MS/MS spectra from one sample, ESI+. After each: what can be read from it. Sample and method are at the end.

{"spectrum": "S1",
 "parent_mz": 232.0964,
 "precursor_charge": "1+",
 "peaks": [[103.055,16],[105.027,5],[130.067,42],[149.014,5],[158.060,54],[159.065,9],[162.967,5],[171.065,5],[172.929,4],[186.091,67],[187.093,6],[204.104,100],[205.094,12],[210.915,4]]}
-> Likely formula C13H13NO3 ([M+H]+, ion C13H14NO3+). Confidence 0.95. RT 3.3 min.
Assigned peaks: 103.055 C8H7+; 130.067 C9H8N+; 158.060 C10H8NO+; 186.091 C12H12NO+; 204.104 C12H14NO2+

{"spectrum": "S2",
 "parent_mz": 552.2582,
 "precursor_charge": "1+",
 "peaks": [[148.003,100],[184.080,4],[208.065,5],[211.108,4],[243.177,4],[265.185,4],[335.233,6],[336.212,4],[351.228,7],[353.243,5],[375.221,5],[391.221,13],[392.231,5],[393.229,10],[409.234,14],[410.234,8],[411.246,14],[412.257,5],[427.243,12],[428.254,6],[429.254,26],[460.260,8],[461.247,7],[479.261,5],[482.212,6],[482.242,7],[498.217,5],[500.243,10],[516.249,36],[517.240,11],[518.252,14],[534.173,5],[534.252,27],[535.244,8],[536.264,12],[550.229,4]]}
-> Likely formula C26H43NO8S ([M+Na]+, ion C26H43NNaO8S+). Confidence 0.96. RT 3.9 min.
Assigned peaks: 208.065 C7H14NO4S+; 353.243 C22H34NaO2+; 392.231 C18H34NO8+; 411.246 C24H36NaO4+; 427.243 C24H36NaO5+; 461.247 C24H38NaO7+; 534.252 C26H41NNaO7S+

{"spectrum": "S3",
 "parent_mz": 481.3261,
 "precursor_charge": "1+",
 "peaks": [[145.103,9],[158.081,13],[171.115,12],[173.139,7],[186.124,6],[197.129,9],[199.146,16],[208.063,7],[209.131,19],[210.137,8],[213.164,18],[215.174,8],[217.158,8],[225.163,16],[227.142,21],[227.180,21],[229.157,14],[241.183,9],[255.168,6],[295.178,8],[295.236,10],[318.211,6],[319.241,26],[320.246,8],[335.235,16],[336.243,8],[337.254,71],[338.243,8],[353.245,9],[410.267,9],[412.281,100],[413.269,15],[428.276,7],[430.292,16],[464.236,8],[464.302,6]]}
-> The ion is C26H45N2O6+. This ion alone may not settle the call. Confidence 0.92. RT 4.5 min.
Assigned peaks: 145.103 C11H13+; 158.081 C7H12NO3+; 171.115 C13H15+; 197.129 C10H17N2O2+; 199.146 C15H19+; 209.131 C16H17+; 213.164 C16H21+; 215.174 C11H23N2O2+; 217.158 C15H21O+; 225.163 C17H21+; 227.142 C16H19O+; 227.180 C17H23+; 255.168 C13H23N2O3+; 295.236 C17H31N2O2+; 410.267 C26H36NO3+; 428.276 C26H38NO4+; 464.302 C26H42NO6+

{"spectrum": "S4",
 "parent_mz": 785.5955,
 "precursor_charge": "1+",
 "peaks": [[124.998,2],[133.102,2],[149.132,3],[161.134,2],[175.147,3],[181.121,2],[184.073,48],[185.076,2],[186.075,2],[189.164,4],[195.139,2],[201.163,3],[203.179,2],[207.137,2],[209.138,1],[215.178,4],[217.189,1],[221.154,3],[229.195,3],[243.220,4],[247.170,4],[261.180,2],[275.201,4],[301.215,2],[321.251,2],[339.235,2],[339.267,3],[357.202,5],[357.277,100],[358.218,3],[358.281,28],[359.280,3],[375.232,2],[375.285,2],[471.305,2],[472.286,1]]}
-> Tentative: ChenoDeoxyCholic acid (C24H40O4, [2M+H]+), CC(CCC(=O)O)C1CCC2C3C(O)CC4CC(O)CCC4(C)C3CCC12C, or a close isomer. The spectrum does not separate it from Hyodeoxycholic acid (CC(CCC(=O)O)C1CCC2C3CC(O)C4CC(O)CCC4(C)C3CCC12C). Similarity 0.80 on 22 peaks. RT 5.6 min.
Assigned peaks: 149.132 C11H17+; 161.134 C12H17+; 175.147 C13H19+; 181.121 C11H17O2+; 189.164 C14H21+; 195.139 C12H19O2+; 201.163 C15H21+; 203.179 C15H23+; 207.137 C13H19O2+; 215.178 C16H23+; 221.154 C14H21O2+; 229.195 C17H25+; 247.170 C16H23O2+; 275.201 C18H27O2+; 339.267 C24H35O+; 357.277 C24H37O2+; 375.285 C24H39O3+

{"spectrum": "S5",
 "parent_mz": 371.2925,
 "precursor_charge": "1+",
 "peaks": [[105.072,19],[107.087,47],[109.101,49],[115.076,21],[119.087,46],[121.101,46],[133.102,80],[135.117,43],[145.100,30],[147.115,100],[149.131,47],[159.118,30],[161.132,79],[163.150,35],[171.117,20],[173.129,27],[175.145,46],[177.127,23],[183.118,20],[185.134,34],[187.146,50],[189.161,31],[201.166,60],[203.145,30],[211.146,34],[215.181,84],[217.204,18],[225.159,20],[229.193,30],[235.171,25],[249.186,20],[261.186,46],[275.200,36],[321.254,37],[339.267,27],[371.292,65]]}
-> The ion is C25H39O2+. Confidence 1.00. RT 6.5 min.
Assigned peaks: 107.087 C8H11+; 109.101 C8H13+; 115.076 C6H11O2+; 119.087 C9H11+; 121.101 C9H13+; 133.102 C10H13+; 135.117 C10H15+; 145.100 C11H13+; 147.115 C11H15+; 149.131 C11H17+; 159.118 C12H15+; 161.132 C12H17+; 163.150 C12H19+; 171.117 C13H15+; 177.127 C12H17O+; 183.118 C14H15+; 185.134 C14H17+; 203.145 C14H19O+; 211.146 C16H19+; 215.181 C16H23+; 229.193 C17H25+; 235.171 C15H23O2+; 249.186 C16H25O2+; 261.186 C17H25O2+; 275.200 C18H27O2+; 321.254 C24H33+; 339.267 C24H35O+; 371.292 precursor

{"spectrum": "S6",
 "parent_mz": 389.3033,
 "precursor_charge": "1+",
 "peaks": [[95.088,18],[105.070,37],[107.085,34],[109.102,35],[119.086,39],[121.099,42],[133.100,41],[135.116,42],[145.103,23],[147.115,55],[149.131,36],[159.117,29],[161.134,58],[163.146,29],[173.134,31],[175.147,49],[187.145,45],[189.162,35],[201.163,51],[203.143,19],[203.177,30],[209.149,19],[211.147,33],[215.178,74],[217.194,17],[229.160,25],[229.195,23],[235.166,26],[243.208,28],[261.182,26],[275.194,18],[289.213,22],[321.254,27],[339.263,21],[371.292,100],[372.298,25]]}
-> The ion is C25H41O3+. Class: Steroids and steroid derivatives. Confidence 1.00. RT 6.5 min.
Assigned peaks: 105.070 C8H9+; 107.085 C8H11+; 109.102 C8H13+; 119.086 C9H11+; 121.099 C9H13+; 133.100 C10H13+; 135.116 C10H15+; 145.103 C11H13+; 147.115 C11H15+; 149.131 C11H17+; 159.117 C12H15+; 161.134 C12H17+; 163.146 C12H19+; 173.134 C13H17+; 175.147 C13H19+; 189.162 C14H21+; 201.163 C15H21+; 203.143 C14H19O+; 203.177 C15H23+; 211.147 C16H19+; 215.178 C16H23+; 217.194 C16H25+; 229.160 C16H21O+; 229.195 C17H25+; 289.213 C19H29O2+; 321.254 C24H33+; 371.292 C25H39O2+
Candidates for C25H42O4 [M+H-H2O]+, with the chance of each: Methyl Deoxycholate, COC(=O)CCC(C)C1CCC2C3CCC4CC(O)CCC4(C)C3CC(O)C12C: 0.23; COC1CCC2(C)C(CCC3C2CC(O)C2(C)C(C(C)CCC(=O)O)CCC32)C1: 0.03; other: 0.74

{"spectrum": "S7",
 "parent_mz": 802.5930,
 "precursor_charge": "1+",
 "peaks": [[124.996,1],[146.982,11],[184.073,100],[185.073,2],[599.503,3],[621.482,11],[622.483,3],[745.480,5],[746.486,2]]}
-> Lipid PC 36:2;O (C44H84NO9P, [M+H]+); chains and positions are not fixed. Confidence 0.91. RT 7.0 min.
Assigned peaks: 146.982 C4H4O4P+; 184.073 C5H15NO4P+

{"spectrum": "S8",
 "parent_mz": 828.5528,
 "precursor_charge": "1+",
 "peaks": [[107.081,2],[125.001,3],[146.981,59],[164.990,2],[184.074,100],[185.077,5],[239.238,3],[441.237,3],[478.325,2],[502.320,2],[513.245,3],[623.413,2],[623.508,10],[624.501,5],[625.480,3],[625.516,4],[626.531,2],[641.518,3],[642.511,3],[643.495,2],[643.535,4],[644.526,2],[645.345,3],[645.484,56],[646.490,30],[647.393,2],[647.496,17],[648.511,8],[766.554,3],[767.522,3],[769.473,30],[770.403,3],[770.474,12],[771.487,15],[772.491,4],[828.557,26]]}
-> The ion is C46H80NNaO8P+. Confidence 0.98. RT 7.1 min.
Assigned peaks: 146.981 C2H5NaO4P+; 769.473 C43H71NaO8P+; 771.487 C43H73NaO8P+; 828.557 precursor

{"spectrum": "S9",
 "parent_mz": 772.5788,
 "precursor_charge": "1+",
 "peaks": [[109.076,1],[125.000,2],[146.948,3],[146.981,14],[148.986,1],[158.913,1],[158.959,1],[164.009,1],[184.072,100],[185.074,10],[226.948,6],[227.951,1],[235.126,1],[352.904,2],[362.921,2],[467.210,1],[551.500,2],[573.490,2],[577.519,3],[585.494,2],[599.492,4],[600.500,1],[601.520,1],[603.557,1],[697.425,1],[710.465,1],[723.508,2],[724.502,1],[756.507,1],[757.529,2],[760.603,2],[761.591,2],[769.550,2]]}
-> Likely formula C43H82NO8P ([M+H]+, ion C43H83NO8P+). Confidence 0.97. RT 9.9 min.
Assigned peaks: 184.072 C5H15NO4P+

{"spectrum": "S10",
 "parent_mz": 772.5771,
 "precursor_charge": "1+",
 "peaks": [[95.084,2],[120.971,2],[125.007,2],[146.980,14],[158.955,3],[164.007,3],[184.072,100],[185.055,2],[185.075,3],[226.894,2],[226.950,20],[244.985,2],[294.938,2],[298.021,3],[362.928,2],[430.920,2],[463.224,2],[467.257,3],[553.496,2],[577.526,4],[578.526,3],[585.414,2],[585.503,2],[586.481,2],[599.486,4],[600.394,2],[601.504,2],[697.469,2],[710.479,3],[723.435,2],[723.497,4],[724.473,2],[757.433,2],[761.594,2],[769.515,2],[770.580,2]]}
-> Likely formula C43H82NO8P ([M+H]+, ion C43H83NO8P+). Confidence 0.94. RT 10.2 min.
Assigned peaks: 184.072 C5H15NO4P+; 577.526 C34H74O4P+

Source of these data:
Source given for the study: animalia
Instrument: maXis
Preparation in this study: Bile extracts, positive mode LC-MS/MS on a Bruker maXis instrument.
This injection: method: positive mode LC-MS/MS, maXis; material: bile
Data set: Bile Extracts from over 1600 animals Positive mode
